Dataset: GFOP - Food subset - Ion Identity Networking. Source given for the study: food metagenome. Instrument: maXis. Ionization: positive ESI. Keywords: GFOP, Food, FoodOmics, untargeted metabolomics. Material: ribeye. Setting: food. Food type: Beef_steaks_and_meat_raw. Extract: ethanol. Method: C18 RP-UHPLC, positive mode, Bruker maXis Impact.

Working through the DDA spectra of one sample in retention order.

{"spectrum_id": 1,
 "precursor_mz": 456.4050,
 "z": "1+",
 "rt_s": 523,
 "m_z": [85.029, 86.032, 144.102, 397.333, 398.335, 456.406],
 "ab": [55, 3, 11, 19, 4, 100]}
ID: CAR 20:0, C27H53NO4, [M+H]+; acylcarnitine by its class-specific fragments.
Fragment ions: 85.029 C4H5O2+; 144.102 C7H14NO2+; 397.333 C24H45O4+; 456.406 precursor

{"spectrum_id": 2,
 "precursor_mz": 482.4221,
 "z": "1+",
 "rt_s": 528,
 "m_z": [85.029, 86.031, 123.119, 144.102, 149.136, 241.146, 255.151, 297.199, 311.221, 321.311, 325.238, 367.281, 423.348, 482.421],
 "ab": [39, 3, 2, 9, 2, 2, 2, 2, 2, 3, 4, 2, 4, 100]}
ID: Fragments are those of a acylcarnitine. Mass fits CAR 22:1, C29H55NO4, as [M+H]+. The chain is known only by its carbons and double bonds.
Fragment ions: 85.029 C4H5O2+; 144.102 C7H14NO2+; 311.221 C18H31O4+; 325.238 C19H33O4+; 423.348 C26H47O4+; 482.421 precursor

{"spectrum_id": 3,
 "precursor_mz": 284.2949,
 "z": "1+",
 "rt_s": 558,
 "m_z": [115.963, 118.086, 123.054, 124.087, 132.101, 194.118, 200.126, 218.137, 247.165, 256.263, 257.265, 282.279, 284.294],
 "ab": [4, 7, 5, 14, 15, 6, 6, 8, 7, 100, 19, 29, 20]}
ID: Composition C18H38NO+; not identified further. Estimated probability 0.91.
Fragment ions: 256.263 C16H34NO+; 284.294 precursor

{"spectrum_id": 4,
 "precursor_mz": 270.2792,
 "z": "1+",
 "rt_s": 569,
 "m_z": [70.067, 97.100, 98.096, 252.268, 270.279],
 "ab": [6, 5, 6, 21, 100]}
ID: Ion C17H36NO+, likely [M+H]+ of C17H35NO; structure open. Estimated probability 0.97.
Fragment ions: 97.100 C7H13+; 98.096 C6H12N+; 252.268 C17H34N+; 270.279 precursor

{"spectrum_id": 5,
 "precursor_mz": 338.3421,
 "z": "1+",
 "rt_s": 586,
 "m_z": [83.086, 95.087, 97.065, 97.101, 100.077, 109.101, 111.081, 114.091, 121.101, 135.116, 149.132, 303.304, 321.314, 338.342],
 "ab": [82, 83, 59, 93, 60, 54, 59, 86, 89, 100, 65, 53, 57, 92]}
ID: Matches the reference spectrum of FA 22:1 amide: C22H43NO, ion [M+H]+. Double-bond position and branching are not determined.
Fragment ions: 83.086 C6H11+; 97.065 C6H9O+; 97.101 C7H13+; 109.101 C8H13+; 111.081 C7H11O+; 114.091 C6H12NO+; 121.101 C9H13+; 135.116 C10H15+; 149.132 C11H17+; 303.304 C22H39+; 321.314 C22H41O+; 338.342 precursor

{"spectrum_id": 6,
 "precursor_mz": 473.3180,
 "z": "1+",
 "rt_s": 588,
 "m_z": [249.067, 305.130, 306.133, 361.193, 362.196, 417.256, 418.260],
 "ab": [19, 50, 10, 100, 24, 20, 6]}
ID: Ion C29H46O3P+, likely [M+H]+ of C29H45O3P; structure open. Estimated probability 0.94.
Fragment ions: 249.067 C13H14O3P+; 305.130 C17H22O3P+; 361.193 C21H30O3P+; 417.256 C25H38O3P+
Structure candidates for C29H45O3P [M+H]+, most likely first: CC(C)(C)c1ccc(OP(C)(=O)Oc2ccc(C(C)(C)C)cc2C(C)(C)C)c(C(C)(C)C)c1: 0.25; bis(2,4-ditert-butylphenyl) methyl phosphite, COP(Oc1ccc(C(C)(C)C)cc1C(C)(C)C)Oc1ccc(C(C)(C)C)cc1C(C)(C)C: 0.14; Cc1cc(C(C)(C)C)c(OP(O)Oc2ccc(C(C)(C)C)cc2C(C)(C)C)c(C(C)(C)C)c1: 0.11; none of these: 0.50

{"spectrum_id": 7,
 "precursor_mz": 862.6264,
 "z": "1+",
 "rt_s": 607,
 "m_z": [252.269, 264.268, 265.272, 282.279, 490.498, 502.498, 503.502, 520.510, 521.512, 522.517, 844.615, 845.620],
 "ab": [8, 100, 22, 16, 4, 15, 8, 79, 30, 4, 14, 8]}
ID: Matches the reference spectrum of Hex2Cer 18:1;O2/16:0: C46H87NO13, ion [M+H]+. Double-bond positions are not determined.
Fragment ions: 252.269 C17H34N+; 264.268 C18H34N+; 282.279 C18H36NO+; 490.498 C33H64NO+; 502.498 C34H64NO+; 520.510 C34H66NO2+; 844.615 C46H86NO12+

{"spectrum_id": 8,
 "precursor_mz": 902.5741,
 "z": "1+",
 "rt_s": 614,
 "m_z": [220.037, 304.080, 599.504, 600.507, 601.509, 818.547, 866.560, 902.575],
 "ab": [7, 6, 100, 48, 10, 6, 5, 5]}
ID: Composition C47H85NO13P+; not identified further. Estimated probability 0.98.
Fragment ions: 220.037 C7H11NO5P+; 599.504 C39H67O4+; 902.575 precursor

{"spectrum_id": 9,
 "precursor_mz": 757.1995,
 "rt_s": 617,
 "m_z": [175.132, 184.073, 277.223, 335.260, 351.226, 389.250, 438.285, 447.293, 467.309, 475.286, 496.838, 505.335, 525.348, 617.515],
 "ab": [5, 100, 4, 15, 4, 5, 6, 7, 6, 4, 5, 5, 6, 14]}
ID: No confident match or formula.

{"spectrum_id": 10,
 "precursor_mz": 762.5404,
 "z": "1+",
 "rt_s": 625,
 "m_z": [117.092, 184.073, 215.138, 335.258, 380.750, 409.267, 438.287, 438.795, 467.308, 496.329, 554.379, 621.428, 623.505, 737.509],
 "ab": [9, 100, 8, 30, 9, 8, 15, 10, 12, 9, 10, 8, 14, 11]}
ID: Lipid: PC O-36:7 (C44H76NO7P, [M+H]+).
Fragment ions: 184.073 C5H15NO4P+; 335.258 C21H35O3+; 621.428 C36H62O6P+; 623.505 C41H67O4+

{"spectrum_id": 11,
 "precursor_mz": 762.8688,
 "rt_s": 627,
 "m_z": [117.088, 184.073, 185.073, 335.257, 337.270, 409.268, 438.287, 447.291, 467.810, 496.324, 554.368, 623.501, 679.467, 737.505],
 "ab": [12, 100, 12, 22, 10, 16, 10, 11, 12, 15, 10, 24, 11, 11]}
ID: Not annotated.

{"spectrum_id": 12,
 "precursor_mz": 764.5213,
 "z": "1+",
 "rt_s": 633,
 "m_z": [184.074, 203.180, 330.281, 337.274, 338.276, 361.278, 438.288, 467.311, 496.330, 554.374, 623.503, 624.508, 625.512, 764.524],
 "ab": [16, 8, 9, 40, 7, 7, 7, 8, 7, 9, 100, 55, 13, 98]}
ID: Composition C43H75NO8P+; not identified further. Class: Glycerophospholipids. Estimated probability 1.00.
Fragment ions: 184.074 C5H15NO4P+; 203.180 C15H23+; 330.281 C22H36NO+; 337.274 C21H37O3+; 467.311 C23H48O7P+; 623.503 C41H67O4+; 764.524 precursor

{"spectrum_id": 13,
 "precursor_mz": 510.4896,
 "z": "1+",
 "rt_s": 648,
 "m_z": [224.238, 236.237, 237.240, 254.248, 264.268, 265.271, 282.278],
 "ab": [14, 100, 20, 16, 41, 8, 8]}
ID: Lipid: Cer 32:1;O2 (C32H63NO3, [M+H]+). Sum composition; the individual chains are not resolved.
Fragment ions: 224.238 C15H30N+; 236.237 C16H30N+; 254.248 C16H32NO+; 264.268 C18H34N+; 282.278 C18H36NO+

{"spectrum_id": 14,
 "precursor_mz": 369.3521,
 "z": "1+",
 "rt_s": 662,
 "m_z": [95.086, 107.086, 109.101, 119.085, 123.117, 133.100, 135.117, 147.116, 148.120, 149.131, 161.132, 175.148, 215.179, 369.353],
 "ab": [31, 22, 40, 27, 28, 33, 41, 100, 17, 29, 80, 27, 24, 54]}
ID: Composition C27H45+; not identified further. Estimated probability 1.00.
Fragment ions: 95.086 C7H11+; 107.086 C8H11+; 109.101 C8H13+; 119.085 C9H11+; 123.117 C9H15+; 133.100 C10H13+; 135.117 C10H15+; 147.116 C11H15+; 149.131 C11H17+; 161.132 C12H17+; 175.148 C13H19+; 215.179 C16H23+; 369.353 precursor

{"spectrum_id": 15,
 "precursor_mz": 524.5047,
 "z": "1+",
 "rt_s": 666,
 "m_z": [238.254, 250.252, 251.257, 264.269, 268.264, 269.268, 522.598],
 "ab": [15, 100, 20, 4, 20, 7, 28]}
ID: Ion C33H66NO3+, likely [M+H]+ of C33H65NO3; structure open. Class: Sphingolipids. Estimated probability 0.99.
Fragment ions: 238.254 C16H32N+; 250.252 C17H32N+; 264.269 C18H34N+; 268.264 C17H34NO+

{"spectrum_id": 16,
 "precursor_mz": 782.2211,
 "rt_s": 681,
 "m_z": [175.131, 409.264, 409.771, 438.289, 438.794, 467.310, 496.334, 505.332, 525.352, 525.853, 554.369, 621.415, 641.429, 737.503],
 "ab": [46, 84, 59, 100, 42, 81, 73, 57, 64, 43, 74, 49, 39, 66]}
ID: No confident match or formula.

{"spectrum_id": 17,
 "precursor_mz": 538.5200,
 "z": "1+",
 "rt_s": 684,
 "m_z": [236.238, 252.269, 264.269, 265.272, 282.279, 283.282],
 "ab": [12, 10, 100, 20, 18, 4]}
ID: Head-group and chain ions give ceramide: Cer 18:1;O2/16:0, C34H67NO3, [M+H]+. Double-bond positions are not determined.
Fragment ions: 236.238 C16H30N+; 252.269 C17H34N+; 264.269 C18H34N+; 282.279 C18H36NO+

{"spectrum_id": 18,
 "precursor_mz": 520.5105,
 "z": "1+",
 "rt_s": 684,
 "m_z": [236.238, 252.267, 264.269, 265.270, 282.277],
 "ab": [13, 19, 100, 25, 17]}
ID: Fragments are those of a ceramide. Mass fits Cer 18:1;O2/16:0, C34H67NO3, as [M+H-H2O]+. Double-bond positions are not determined.
Fragment ions: 236.238 C16H30N+; 252.267 C17H34N+; 264.269 C18H34N+

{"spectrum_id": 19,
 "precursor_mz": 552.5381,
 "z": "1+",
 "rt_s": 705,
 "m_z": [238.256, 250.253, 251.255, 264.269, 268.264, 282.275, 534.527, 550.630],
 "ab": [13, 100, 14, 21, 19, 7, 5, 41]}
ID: Ion C35H70NO3+, likely [M+H]+ of C35H69NO3; structure open. Estimated probability 1.00.
Fragment ions: 250.253 C17H32N+; 264.269 C18H34N+; 268.264 C17H34NO+; 534.527 C35H68NO2+

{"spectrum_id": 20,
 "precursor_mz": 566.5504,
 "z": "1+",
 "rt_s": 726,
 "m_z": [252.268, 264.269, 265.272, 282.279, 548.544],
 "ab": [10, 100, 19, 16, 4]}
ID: Cer 18:1;O2/18:0, C36H71NO3, [M+H]+; ceramide by its class-specific fragments.
Fragment ions: 252.268 C17H34N+; 264.269 C18H34N+; 282.279 C18H36NO+

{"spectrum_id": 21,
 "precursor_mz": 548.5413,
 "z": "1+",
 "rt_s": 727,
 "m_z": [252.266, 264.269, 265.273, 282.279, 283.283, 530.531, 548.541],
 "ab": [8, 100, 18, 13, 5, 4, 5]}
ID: Level 3: Cer 18:1;O2/18:0 | C36H71NO3 | [M+H-H2O]+.
Fragment ions: 264.269 C18H34N+; 282.279 C18H36NO+; 530.531 C36H68NO+; 548.541 precursor
